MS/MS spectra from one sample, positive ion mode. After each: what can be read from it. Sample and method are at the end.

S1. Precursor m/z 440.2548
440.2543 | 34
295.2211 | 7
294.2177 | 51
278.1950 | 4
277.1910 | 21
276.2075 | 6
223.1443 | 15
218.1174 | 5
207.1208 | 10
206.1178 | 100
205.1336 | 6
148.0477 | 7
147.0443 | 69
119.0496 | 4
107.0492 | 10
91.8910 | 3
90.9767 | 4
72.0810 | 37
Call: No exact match. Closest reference: Dicoumaroyl Spermidine, O=C(C=Cc1ccc(O)cc1)NCCCCNCCCNC(=O)C=Cc1ccc(O)cc1 ([M+H]+ 438.2387), shifted by +2.0157 (+H2). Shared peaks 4, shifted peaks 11. Formula C25H33N3O4, [M+H]+. Likely change: two more hydrogens (a reduced form). The link is tentative. Retention 163 s.
Fragment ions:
- m/z 440.2543 precursor
- m/z 294.2177 C16H28N3O2+
- m/z 277.1910 C16H25N2O2+
- m/z 276.2075 C16H26N3O+
- m/z 223.1443 C12H19N2O2+
- m/z 206.1178 C12H16NO2+
- m/z 205.1336 C12H17N2O+
- m/z 147.0443 C9H7O2+
- m/z 119.0496 C8H7O+
- m/z 72.0810 C4H10N+

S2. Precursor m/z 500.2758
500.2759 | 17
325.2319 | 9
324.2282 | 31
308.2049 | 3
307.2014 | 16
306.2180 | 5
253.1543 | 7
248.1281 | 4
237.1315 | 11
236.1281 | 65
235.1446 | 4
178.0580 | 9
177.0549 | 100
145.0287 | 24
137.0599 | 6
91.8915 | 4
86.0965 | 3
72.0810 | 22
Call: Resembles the [M+H]+ spectrum of Di-feruloyl-spermidine (COc1cc(C=CC(=O)NCCCCNCCCNC(=O)C=Cc2ccc(O)c(OC)c2)ccc1O, m/z 498.2599); the precursor differs by +H2. (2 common, 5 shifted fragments) Likely C27H37N3O6, observed as [M+H]+. Reads as two more hydrogens (a reduced form). The scaffold is a hypothesis. Retention 168 s.
Fragment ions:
- m/z 500.2759 precursor
- m/z 324.2282 C17H30N3O3+
- m/z 307.2014 C17H27N2O3+
- m/z 236.1281 C13H18NO3+
- m/z 177.0549 C10H9O3+
- m/z 145.0287 C9H5O2+

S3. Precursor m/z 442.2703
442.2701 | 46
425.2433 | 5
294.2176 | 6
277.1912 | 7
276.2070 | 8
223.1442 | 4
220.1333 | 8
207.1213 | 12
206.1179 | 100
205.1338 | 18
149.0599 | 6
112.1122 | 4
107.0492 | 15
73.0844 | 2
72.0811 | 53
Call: C25H36N3O4+; most likely C25H35N3O4 as [M+H]+. No structure assigned. Class: Phenols. Retention 159 s.
Fragment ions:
- m/z 442.2701 precursor
- m/z 425.2433 C25H33N2O4+
- m/z 294.2176 C16H28N3O2+
- m/z 277.1912 C16H25N2O2+
- m/z 276.2070 C16H26N3O+
- m/z 220.1333 C13H18NO2+
- m/z 206.1179 C12H16NO2+
- m/z 205.1338 C12H17N2O+
- m/z 149.0599 C9H9O2+
- m/z 107.0492 C7H7O+
- m/z 72.0811 C4H10N+
Structure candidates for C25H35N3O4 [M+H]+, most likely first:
- NCCCCN(CCCNC(=O)CCc1ccc(O)cc1)C(=O)CCc1ccc(O)cc1 (in silico): 17%
- O=C(CCc1ccc(O)cc1)NCCCCNCCCNC(=O)CCc1ccc(O)cc1 (in silico): 3%
- not listed: 80%

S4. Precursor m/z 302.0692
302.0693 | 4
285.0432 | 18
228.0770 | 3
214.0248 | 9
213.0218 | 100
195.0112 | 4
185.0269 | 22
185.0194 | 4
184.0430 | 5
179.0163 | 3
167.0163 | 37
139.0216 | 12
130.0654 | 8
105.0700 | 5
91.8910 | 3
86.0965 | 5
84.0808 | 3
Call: Ion formula C12H16NO6S+; adduct and structure open. Retention 65 s.
Fragment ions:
- m/z 302.0693 precursor
- m/z 285.0432 C12H13O6S+
- m/z 213.0218 C9H9O4S+
- m/z 185.0269 C8H9O3S+
- m/z 184.0430 C8H10NO2S+
- m/z 167.0163 C8H7O2S+
- m/z 139.0216 C7H7OS+
- m/z 130.0654 C9H8N+
- m/z 105.0700 C8H9+
- m/z 86.0965 C5H12N+

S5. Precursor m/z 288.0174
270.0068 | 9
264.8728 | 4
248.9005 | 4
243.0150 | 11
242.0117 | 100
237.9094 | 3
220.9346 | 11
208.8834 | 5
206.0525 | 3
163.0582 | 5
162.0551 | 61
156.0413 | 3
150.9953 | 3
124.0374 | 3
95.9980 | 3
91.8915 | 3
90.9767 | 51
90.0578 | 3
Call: C10H10NO7S+; most likely C10H9NO7S as [M+H]+. No structure assigned. Retention 84 s.
Fragment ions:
- m/z 270.0068 C10H8NO6S+
- m/z 242.0117 C9H8NO5S+
- m/z 162.0551 C9H8NO2+
Structure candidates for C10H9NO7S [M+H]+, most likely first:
- O=C(O)CC1C(=O)Nc2ccc(OS(=O)(=O)O)cc21 (in silico): 11%
- not listed: 89%

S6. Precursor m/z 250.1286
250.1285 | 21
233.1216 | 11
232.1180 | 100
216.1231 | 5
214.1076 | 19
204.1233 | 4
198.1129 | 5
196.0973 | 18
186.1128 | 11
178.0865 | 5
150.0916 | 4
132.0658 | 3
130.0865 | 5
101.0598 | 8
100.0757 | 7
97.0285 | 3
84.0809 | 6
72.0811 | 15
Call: Level 3: related to the [M+H]+ ion of a known compound, CC(CO)NC(C=O)C(O)C(O)C(O)CO, with +C (+12.0000 Da). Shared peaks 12, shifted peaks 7. Formula C10H19NO6, [M+H]+. The link is tentative. Retention 16 s.
Fragment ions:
- m/z 250.1285 precursor
- m/z 232.1180 C10H18NO5+
- m/z 214.1076 C10H16NO4+
- m/z 196.0973 C10H14NO3+
- m/z 186.1128 C9H16NO3+
- m/z 178.0865 C10H12NO2+
- m/z 150.0916 C9H12NO+
- m/z 130.0865 C6H12NO2+
- m/z 100.0757 C5H10NO+
- m/z 97.0285 C5H5O2+
- m/z 84.0809 C5H10N+

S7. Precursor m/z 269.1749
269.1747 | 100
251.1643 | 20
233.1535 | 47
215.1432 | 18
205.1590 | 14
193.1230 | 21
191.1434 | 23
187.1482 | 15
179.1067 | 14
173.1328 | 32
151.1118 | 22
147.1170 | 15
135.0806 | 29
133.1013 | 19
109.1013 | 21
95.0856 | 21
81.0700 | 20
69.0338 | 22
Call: C15H25O4+; most likely C15H24O4 as [M+H]+. No structure assigned. Retention 142 s.
Fragment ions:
- m/z 269.1747 precursor
- m/z 251.1643 C15H23O3+
- m/z 233.1535 C15H21O2+
- m/z 215.1432 C15H19O+
- m/z 205.1590 C14H21O+
- m/z 193.1230 C12H17O2+
- m/z 191.1434 C13H19O+
- m/z 187.1482 C14H19+
- m/z 179.1067 C11H15O2+
- m/z 173.1328 C13H17+
- m/z 151.1118 C10H15O+
- m/z 147.1170 C11H15+
- m/z 135.0806 C9H11O+
- m/z 133.1013 C10H13+
- m/z 109.1013 C8H13+
- m/z 95.0856 C7H11+
- m/z 81.0700 C6H9+
- m/z 69.0338 C4H5O+
Structure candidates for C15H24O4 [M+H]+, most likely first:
- Deoxydihydro-artemisinin, CC1CCC2C(C)C(O)OC3OC4(C)CCC1C32O4: 10%
- CC1CCC2C(C)COC3OC4(C)CCC1C32OO4: 3%
- not listed: 87%

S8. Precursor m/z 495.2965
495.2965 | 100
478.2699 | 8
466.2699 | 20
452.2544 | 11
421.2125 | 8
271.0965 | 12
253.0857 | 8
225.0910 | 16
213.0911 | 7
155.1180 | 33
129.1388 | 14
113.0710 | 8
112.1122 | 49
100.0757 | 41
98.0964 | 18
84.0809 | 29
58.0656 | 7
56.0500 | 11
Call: C28H39N4O4+; most likely C28H38N4O4 as [M+H]+. No structure assigned. Retention 145 s.
Fragment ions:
- m/z 495.2965 precursor
- m/z 478.2699 C28H36N3O4+
- m/z 466.2699 C27H36N3O4+
- m/z 452.2544 C26H34N3O4+
- m/z 421.2125 C25H29N2O4+
- m/z 271.0965 C16H15O4+
- m/z 253.0857 C16H13O3+
- m/z 225.0910 C15H13O2+
- m/z 213.0911 C14H13O2+
- m/z 155.1180 C8H15N2O+
- m/z 129.1388 C7H17N2+
- m/z 113.0710 C5H9N2O+
- m/z 112.1122 C7H14N+
- m/z 100.0757 C5H10NO+
- m/z 98.0964 C6H12N+
- m/z 84.0809 C5H10N+
- m/z 58.0656 C3H8N+
- m/z 56.0500 C3H6N+
Structure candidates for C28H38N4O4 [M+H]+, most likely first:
- O=C1CC2NCCCNCCCCN(CCCN1)C(=O)CCc1ccc(O)c(c1)Oc1ccc2cc1 (in silico): 17%
- O=C1CC2NCCCNCCCCN(CCCN1)C(=O)C(Cc1ccc(O)cc1)c1cc2ccc1O (in silico): 3%
- not listed: 80%

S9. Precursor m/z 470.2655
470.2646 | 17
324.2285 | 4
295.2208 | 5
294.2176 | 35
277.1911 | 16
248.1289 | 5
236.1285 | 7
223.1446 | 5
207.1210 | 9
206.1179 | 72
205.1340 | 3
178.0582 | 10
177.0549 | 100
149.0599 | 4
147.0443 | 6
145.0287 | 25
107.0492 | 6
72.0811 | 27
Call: Level 3: related to the [M+H]+ ion of Di-feruloyl-spermidine, COc1cc(C=CC(=O)NCCCCNCCCNC(=O)C=Cc2ccc(O)c(OC)c2)ccc1O, with -CO (-27.9949 Da). (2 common, 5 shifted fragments) That gives C26H35N3O5 ([M+H]+). The link is tentative. Retention 165 s.
Fragment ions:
- m/z 470.2646 precursor
- m/z 294.2176 C16H28N3O2+
- m/z 277.1911 C16H25N2O2+
- m/z 206.1179 C12H16NO2+
- m/z 177.0549 C10H9O3+
- m/z 149.0599 C9H9O2+
- m/z 145.0287 C9H5O2+

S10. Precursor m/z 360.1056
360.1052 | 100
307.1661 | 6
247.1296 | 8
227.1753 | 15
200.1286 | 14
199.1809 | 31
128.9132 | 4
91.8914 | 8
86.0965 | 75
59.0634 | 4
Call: No annotation. Retention 85 s.

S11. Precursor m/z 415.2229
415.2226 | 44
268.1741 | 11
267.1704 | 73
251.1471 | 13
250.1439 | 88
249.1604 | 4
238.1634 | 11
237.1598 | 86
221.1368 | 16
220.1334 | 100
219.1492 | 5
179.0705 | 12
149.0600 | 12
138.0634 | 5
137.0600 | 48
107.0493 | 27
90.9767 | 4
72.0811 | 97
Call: C23H31N2O5+; most likely C23H30N2O5 as [M+H]+. No structure assigned. Retention 185 s.
Fragment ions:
- m/z 415.2226 precursor
- m/z 267.1704 C14H23N2O3+
- m/z 250.1439 C14H20NO3+
- m/z 237.1598 C13H21N2O2+
- m/z 220.1334 C13H18NO2+
- m/z 219.1492 C13H19N2O+
- m/z 179.0705 C10H11O3+
- m/z 149.0600 C9H9O2+
- m/z 137.0600 C8H9O2+
- m/z 107.0493 C7H7O+
- m/z 72.0811 C4H10N+
Structure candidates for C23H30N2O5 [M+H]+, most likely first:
- COc1cc(CCC(=O)NCCCCNC(=O)CCc2ccc(O)cc2)ccc1O (in silico): 21%
- not listed: 79%

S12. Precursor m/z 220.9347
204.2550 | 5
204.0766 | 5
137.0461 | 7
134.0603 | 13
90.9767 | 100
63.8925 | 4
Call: Not annotated. Retention 62 s.

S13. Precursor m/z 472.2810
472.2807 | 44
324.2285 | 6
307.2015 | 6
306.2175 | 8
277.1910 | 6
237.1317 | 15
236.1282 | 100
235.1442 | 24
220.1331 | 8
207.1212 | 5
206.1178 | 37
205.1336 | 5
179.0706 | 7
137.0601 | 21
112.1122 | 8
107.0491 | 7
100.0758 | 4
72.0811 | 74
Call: C26H38N3O5+; most likely C26H37N3O5 as [M+H]+. No structure assigned. Retention 161 s.
Fragment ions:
- m/z 472.2807 precursor
- m/z 324.2285 C17H30N3O3+
- m/z 307.2015 C17H27N2O3+
- m/z 306.2175 C17H28N3O2+
- m/z 277.1910 C16H25N2O2+
- m/z 236.1282 C13H18NO3+
- m/z 235.1442 C13H19N2O2+
- m/z 220.1331 C13H18NO2+
- m/z 206.1178 C12H16NO2+
- m/z 205.1336 C12H17N2O+
- m/z 179.0706 C10H11O3+
- m/z 137.0601 C8H9O2+
- m/z 112.1122 C7H14N+
- m/z 107.0491 C7H7O+
- m/z 100.0758 C5H10NO+
- m/z 72.0811 C4H10N+
Structure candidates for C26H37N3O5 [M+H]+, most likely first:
- COc1cc(CCC(=O)NCCCN(CCCCN)C(=O)CCc2ccc(O)cc2)ccc1O (in silico): 12%
- COc1cc(CCC(=O)N(CCCCN)CCCNC(=O)CCc2ccc(O)cc2)ccc1O (in silico): 5%
- not listed: 83%

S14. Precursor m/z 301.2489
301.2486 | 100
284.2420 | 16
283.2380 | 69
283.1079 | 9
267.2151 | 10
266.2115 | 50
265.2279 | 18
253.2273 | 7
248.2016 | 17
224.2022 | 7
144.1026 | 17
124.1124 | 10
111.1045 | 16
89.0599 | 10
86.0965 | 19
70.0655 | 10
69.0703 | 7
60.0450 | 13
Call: Ion formula probably C16H33N2O3+. Retention 140 s.
Fragment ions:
- m/z 301.2486 precursor
- m/z 283.2380 C16H31N2O2+
- m/z 266.2115 C16H28NO2+
- m/z 265.2279 C16H29N2O+
- m/z 253.2273 C15H29N2O+
- m/z 248.2016 C16H26NO+
- m/z 224.2022 C14H26NO+
- m/z 144.1026 C7H14NO2+
- m/z 124.1124 C8H14N+
- m/z 86.0965 C5H12N+
- m/z 70.0655 C4H8N+
- m/z 69.0703 C5H9+
- m/z 60.0450 C2H6NO+

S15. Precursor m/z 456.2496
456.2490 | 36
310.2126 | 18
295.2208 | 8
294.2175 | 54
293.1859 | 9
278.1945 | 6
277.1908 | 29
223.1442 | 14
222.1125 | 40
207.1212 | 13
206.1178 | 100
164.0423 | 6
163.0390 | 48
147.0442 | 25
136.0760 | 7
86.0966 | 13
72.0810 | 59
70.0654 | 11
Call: C25H34N3O5+; most likely C25H33N3O5 as [M+H]+. No structure assigned. Retention 154 s.
Fragment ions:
- m/z 456.2490 precursor
- m/z 310.2126 C16H28N3O3+
- m/z 294.2175 C16H28N3O2+
- m/z 293.1859 C16H25N2O3+
- m/z 277.1908 C16H25N2O2+
- m/z 223.1442 C12H19N2O2+
- m/z 222.1125 C12H16NO3+
- m/z 206.1178 C12H16NO2+
- m/z 163.0390 C9H7O3+
- m/z 147.0442 C9H7O2+
- m/z 136.0760 C8H10NO+
- m/z 86.0966 C5H12N+
- m/z 72.0810 C4H10N+
- m/z 70.0654 C4H8N+
Structure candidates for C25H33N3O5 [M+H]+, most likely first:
- NCCCCN(CCCNC(=O)CCc1ccc(O)cc1)C(=O)C=Cc1ccc(O)c(O)c1 (in silico): 12%
- O=C(C=Cc1ccc(O)c(O)c1)NCCCCNCCCNC(=O)CCc1ccc(O)cc1 (in silico): 5%
- not listed: 83%

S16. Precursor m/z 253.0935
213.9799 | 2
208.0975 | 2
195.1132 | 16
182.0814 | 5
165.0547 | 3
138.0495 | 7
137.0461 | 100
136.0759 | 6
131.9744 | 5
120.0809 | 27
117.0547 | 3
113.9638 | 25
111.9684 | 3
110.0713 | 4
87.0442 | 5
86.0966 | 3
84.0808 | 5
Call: C10H13N4O4+; most likely C10H12N4O4 as [M+H]+. No structure assigned. Retention 26 s.
Fragment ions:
- m/z 182.0814 C9H12NO3+
- m/z 137.0461 C5H5N4O+
- m/z 136.0759 C8H10NO+
- m/z 120.0809 C8H10N+
- m/z 110.0713 C5H8N3+
- m/z 87.0442 C4H7O2+
- m/z 84.0808 C5H10N+
Structure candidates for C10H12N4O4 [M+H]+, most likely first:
- Deoxyinosine, O=c1[nH]cnc2c1ncn2C1CC(O)C(CO)O1: 30%
- not listed: 70%

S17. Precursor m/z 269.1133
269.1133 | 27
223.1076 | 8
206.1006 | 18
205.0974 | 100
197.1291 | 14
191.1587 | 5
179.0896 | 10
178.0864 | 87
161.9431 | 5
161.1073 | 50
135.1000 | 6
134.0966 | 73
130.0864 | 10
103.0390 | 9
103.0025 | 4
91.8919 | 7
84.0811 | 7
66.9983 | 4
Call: C12H17N2O5+; most likely C12H16N2O5 as [M+H]+. No structure assigned. Retention 128 s.
Fragment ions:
- m/z 269.1133 precursor
- m/z 223.1076 C11H15N2O3+
- m/z 205.0974 C11H13N2O2+
- m/z 197.1291 C10H17N2O2+
- m/z 178.0864 C10H12NO2+
- m/z 161.1073 C10H13N2+
- m/z 134.0966 C9H12N+
- m/z 130.0864 C6H12NO2+
- m/z 103.0390 C4H7O3+
- m/z 103.0025 C3H3O4+
- m/z 84.0811 C5H10N+
Structure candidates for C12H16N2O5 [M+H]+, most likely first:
- NC(CCCCn1c(C=O)ccc1C(=O)O)C(=O)O (in silico): 18%
- not listed: 82%

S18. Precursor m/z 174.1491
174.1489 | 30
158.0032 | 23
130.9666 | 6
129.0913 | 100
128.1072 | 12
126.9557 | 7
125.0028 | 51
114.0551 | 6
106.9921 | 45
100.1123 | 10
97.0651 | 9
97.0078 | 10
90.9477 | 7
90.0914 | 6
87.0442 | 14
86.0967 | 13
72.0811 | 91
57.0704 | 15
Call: C9H20NO2+; most likely C9H19NO2 as [M+H]+. No structure assigned. Retention 71 s.
Fragment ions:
- m/z 174.1489 precursor
- m/z 129.0913 C7H13O2+
- m/z 128.1072 C7H14NO+
- m/z 100.1123 C6H14N+
- m/z 97.0651 C6H9O+
- m/z 90.0914 C4H12NO+
- m/z 87.0442 C4H7O2+
- m/z 86.0967 C5H12N+
- m/z 72.0811 C4H10N+
- m/z 57.0704 C4H9+

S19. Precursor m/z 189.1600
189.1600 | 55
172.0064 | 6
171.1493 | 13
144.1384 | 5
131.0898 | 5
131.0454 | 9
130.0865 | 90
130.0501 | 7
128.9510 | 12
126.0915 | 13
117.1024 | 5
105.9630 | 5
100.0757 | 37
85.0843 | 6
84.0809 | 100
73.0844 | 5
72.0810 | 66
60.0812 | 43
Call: Ion formula C9H21N2O2+; adduct and structure open. Retention 19 s.
Fragment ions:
- m/z 189.1600 precursor
- m/z 171.1493 C9H19N2O+
- m/z 144.1384 C8H18NO+
- m/z 130.0865 C6H12NO2+
- m/z 126.0915 C7H12NO+
- m/z 117.1024 C5H13N2O+
- m/z 100.0757 C5H10NO+
- m/z 84.0809 C5H10N+
- m/z 72.0810 C4H10N+
- m/z 60.0812 C3H10N+

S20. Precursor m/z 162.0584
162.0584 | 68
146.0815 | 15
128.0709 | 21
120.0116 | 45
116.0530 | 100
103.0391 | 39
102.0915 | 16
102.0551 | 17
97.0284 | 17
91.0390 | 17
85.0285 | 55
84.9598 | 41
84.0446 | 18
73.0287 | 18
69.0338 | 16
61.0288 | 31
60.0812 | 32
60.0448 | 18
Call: C6H12NO2S+; most likely C6H11NO2S as [M+H]+. No structure assigned. Retention 18 s.
Fragment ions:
- m/z 162.0584 precursor
- m/z 128.0709 C6H10NO2+
- m/z 120.0116 C3H6NO2S+
- m/z 116.0530 C5H10NS+
- m/z 102.0915 C5H12NO+
- m/z 102.0551 C4H8NO2+
- m/z 97.0284 C5H5O2+
- m/z 85.0285 C4H5O2+
- m/z 84.0446 C4H6NO+
- m/z 73.0287 C3H5O2+
- m/z 69.0338 C4H5O+
- m/z 61.0288 C2H5O2+
- m/z 60.0812 C3H10N+
- m/z 60.0448 C2H6NO+
Structure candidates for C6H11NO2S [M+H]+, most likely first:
- S-allyl-L-cysteine, C=CCSCC(N)C(=O)O: 30%
- 6-methylthiomorpholine-3-carboxylic acid, CC1CNC(C(=O)O)CS1: 4%
- not listed: 66%

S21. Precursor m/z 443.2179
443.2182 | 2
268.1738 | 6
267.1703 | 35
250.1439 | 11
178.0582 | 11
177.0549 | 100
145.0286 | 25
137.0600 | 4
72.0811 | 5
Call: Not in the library, but it fragments like Diferuloyl putrescine (COc1cc(C=CC(=O)NCCCCNC(=O)C=Cc2ccc(O)c(OC)c2)ccc1O) offset by +2.0157 = +H2. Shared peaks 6, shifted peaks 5. Formula C24H30N2O6, [M+H]+. Likely change: two more hydrogens (a reduced form). The formula is firmer than the structure. Retention 196 s.
Fragment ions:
- m/z 443.2182 precursor
- m/z 267.1703 C14H23N2O3+
- m/z 250.1439 C14H20NO3+
- m/z 177.0549 C10H9O3+
- m/z 145.0286 C9H5O2+

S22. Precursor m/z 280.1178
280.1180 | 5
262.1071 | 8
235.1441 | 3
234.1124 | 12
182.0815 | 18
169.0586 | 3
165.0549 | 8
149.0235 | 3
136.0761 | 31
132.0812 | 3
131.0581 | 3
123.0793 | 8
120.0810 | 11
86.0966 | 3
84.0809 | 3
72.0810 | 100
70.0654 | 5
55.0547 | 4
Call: Ion formula C14H18NO5+; adduct and structure open. Class: Carboxylic acids and derivatives. Retention 37 s.
Fragment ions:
- m/z 280.1180 precursor
- m/z 262.1071 C14H16NO4+
- m/z 234.1124 C13H16NO3+
- m/z 182.0815 C9H12NO3+
- m/z 165.0549 C9H9O3+
- m/z 136.0761 C8H10NO+
- m/z 120.0810 C8H10N+
- m/z 72.0810 C4H10N+
- m/z 70.0654 C4H8N+
- m/z 55.0547 C4H7+

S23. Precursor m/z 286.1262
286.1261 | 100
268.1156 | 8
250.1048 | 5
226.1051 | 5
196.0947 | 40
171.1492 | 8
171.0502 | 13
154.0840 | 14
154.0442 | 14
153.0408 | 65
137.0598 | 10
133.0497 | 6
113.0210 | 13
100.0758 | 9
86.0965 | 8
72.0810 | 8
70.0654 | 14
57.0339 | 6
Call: Ion formula C11H21NNaO6+; adduct and structure open. Another ion of the same compound would help confirm this. Retention 26 s.
Fragment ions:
- m/z 286.1261 precursor
- m/z 268.1156 C11H19NNaO5+
- m/z 226.1051 C9H17NNaO4+
- m/z 196.0947 C8H15NNaO3+
- m/z 154.0840 C6H13NNaO2+
- m/z 137.0598 C8H9O2+
- m/z 133.0497 C5H9O4+
- m/z 113.0210 C3H6NaO3+
- m/z 100.0758 C5H10NO+
- m/z 86.0965 C5H12N+
- m/z 72.0810 C4H10N+
- m/z 70.0654 C4H8N+
- m/z 57.0339 C3H5O+

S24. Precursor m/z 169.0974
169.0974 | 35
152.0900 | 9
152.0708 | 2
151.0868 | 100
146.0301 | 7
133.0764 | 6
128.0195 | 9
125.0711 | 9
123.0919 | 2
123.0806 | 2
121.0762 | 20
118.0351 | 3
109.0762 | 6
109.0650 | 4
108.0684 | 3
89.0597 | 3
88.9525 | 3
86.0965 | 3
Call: C8H13N2O2+; most likely C8H12N2O2 as [M+H]+. No structure assigned. Retention 34 s.
Fragment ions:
- m/z 169.0974 precursor
- m/z 151.0868 C8H11N2O+
- m/z 133.0764 C8H9N2+
- m/z 125.0711 C6H9N2O+
- m/z 121.0762 C7H9N2+
- m/z 109.0762 C6H9N2+
Structure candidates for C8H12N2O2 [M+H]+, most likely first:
- 2-[5-(2-hydroxyethyl)pyrazin-2-yl]ethanol, OCCc1cnc(CCO)cn1: 30%
- 2-[3-(2-hydroxyethyl)pyrazin-2-yl]ethanol, OCCc1nccnc1CCO: 11%
- not listed: 59%

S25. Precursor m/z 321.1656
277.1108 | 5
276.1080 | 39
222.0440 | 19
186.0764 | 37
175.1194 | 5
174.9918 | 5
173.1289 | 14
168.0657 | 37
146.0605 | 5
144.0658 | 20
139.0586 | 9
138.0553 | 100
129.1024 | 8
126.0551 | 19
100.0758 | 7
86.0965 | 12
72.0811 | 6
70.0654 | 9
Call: Ion formula C13H25N2O7+; adduct and structure open. Retention 32 s.
Fragment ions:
- m/z 276.1080 C11H18NO7+
- m/z 186.0764 C8H12NO4+
- m/z 173.1289 C8H17N2O2+
- m/z 168.0657 C8H10NO3+
- m/z 146.0605 C9H8NO+
- m/z 144.0658 C6H10NO3+
- m/z 138.0553 C7H8NO2+
- m/z 129.1024 C6H13N2O+
- m/z 126.0551 C6H8NO2+
- m/z 100.0758 C5H10NO+
- m/z 86.0965 C5H12N+
- m/z 72.0811 C4H10N+
- m/z 70.0654 C4H8N+

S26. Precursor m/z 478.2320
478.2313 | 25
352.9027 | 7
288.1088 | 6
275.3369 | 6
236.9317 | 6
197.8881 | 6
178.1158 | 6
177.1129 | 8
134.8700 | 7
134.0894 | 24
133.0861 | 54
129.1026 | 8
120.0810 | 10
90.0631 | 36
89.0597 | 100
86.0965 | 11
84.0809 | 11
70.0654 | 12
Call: C25H33N3NaO5+; most likely C25H33N3O5 as [M+Na]+. No structure assigned. Another ion of the same compound would help confirm this. Retention 155 s.
Fragment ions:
- m/z 478.2313 precursor
- m/z 129.1026 C6H13N2O+
- m/z 120.0810 C8H10N+
- m/z 86.0965 C5H12N+
- m/z 84.0809 C5H10N+
- m/z 70.0654 C4H8N+

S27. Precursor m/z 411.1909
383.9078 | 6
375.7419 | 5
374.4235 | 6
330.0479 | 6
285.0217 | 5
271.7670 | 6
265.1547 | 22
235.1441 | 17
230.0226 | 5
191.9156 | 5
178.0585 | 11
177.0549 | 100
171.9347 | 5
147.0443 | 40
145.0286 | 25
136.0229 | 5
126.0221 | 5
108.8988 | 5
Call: C23H27N2O5+; most likely C23H26N2O5 as [M+H]+. No structure assigned. Class: Cinnamic acids and derivatives. Retention 203 s.
Fragment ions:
- m/z 265.1547 C14H21N2O3+
- m/z 235.1441 C13H19N2O2+
- m/z 177.0549 C10H9O3+
- m/z 147.0443 C9H7O2+
- m/z 145.0286 C9H5O2+
Structure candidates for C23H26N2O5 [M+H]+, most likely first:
- COc1cc(C=CC(=O)NCCCCNC(=O)C=Cc2ccc(O)cc2)ccc1O: 52%
- Coumaroyl feruloylputrescine, COc1cc(C=CC(=O)N(CCCCN)C(=O)C=Cc2ccc(O)cc2)ccc1O: 6%
- not listed: 42%

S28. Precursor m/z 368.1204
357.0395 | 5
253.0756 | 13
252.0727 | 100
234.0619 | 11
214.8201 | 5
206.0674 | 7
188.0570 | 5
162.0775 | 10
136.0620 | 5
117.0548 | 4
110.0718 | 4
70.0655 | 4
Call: C14H18N5O7+; most likely C14H17N5O7 as [M+H]+. No structure assigned. Class: Purine nucleosides. Retention 53 s.
Fragment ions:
- m/z 252.0727 C9H10N5O4+
- m/z 206.0674 C8H8N5O2+
- m/z 188.0570 C8H6N5O+
- m/z 162.0775 C7H8N5+
- m/z 136.0620 C5H6N5+
- m/z 117.0548 C5H9O3+
- m/z 110.0718 C5H8N3+
- m/z 70.0655 C4H8N+
Structure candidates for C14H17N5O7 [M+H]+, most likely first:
- O=C(O)CC(Nc1ncnc2c1ncn2C1CC(O)C(CO)O1)C(=O)O (in silico): 21%
- not listed: 79%

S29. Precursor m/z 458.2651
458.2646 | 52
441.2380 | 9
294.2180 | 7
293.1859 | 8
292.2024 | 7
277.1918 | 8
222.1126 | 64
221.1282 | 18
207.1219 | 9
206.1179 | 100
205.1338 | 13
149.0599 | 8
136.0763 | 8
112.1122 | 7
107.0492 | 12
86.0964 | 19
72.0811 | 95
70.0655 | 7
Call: C25H36N3O5+; most likely C25H35N3O5 as [M+H]+. No structure assigned. Class: Phenols. Retention 151 s.
Fragment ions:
- m/z 458.2646 precursor
- m/z 441.2380 C25H33N2O5+
- m/z 294.2180 C16H28N3O2+
- m/z 293.1859 C16H25N2O3+
- m/z 292.2024 C16H26N3O2+
- m/z 277.1918 C16H25N2O2+
- m/z 222.1126 C12H16NO3+
- m/z 221.1282 C12H17N2O2+
- m/z 206.1179 C12H16NO2+
- m/z 205.1338 C12H17N2O+
- m/z 149.0599 C9H9O2+
- m/z 136.0763 C8H10NO+
- m/z 112.1122 C7H14N+
- m/z 107.0492 C7H7O+
- m/z 86.0964 C5H12N+
- m/z 72.0811 C4H10N+
- m/z 70.0655 C4H8N+
Structure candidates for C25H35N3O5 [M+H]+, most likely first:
- NCCCCN(CCCNC(=O)CCc1ccc(O)cc1)C(=O)CCc1ccc(O)c(O)c1 (in silico): 10%
- NCCCCN(CCCNC(=O)CCc1ccc(O)c(O)c1)C(=O)CCc1ccc(O)cc1 (in silico): 6%
- not listed: 84%

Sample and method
Organism: Homo sapiens
MS platform: Q Exactive
Preparation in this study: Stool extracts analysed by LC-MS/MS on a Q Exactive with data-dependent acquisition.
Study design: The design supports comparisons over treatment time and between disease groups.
Clinical group: ulcerative colitis
Time: week 2
Material: feces
Study: Untargeted Metabolomics Samples UCSD
Keywords: untargeted metabolomics, LCMS
